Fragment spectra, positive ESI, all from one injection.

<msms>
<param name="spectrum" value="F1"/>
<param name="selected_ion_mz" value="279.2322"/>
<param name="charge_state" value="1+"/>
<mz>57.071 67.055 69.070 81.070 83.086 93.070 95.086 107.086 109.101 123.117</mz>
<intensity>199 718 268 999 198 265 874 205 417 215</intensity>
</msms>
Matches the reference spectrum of FA 18:2;O: C18H32O3, ion [M+H-H2O]+. The places of the oxygens and of any double bond are not determined. tR 409 s.

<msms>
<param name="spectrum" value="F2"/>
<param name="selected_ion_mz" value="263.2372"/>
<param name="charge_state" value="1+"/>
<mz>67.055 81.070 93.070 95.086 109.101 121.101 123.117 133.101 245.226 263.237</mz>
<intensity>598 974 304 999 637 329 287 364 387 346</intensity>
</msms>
Neutral formula C18H30O ([M+H]+); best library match 2,4,6-Tri-tert-butylphenol, SMILES C(C)(C)(C)c1cc(C(C)(C)C)cc(C(C)(C)C)c1O. tR 411 s.

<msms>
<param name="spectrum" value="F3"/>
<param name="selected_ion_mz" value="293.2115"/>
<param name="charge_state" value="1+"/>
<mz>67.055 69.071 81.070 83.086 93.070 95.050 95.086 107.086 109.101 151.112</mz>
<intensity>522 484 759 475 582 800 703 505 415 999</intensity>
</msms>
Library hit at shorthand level: FA 18:3;O2 | C18H30O4 | [M+H-H2O]+. tR 412 s.

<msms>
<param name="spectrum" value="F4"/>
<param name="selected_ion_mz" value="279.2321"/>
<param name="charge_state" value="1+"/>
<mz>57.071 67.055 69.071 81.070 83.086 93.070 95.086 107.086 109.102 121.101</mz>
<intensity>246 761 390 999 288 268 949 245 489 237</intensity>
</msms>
Lipid FA 18:2;O (C18H32O3, [M+H-H2O]+), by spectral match. The places of the oxygens and of any double bond are not determined. Belongs to fatty acid. tR 413 s.

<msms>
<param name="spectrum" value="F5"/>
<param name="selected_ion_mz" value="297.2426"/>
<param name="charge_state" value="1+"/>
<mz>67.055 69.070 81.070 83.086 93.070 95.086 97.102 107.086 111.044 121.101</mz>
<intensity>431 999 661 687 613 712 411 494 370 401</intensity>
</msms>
[M+H]+ of C18H32O3. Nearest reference: FA 18:2;O; the fit is partial. tR 415 s.

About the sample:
Species: Euphorbiaceae
Acquired on: Q-Exactive Plus
Preparation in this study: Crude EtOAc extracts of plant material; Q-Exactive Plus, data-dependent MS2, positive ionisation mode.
Setting: New Caledonia
Extract: ethyl acetate
Material: plant crude extract
Method: Q-Exactive Plus, ddMS2, positive mode
Data set: New Caledonian Euphorbiaceae part1
Repository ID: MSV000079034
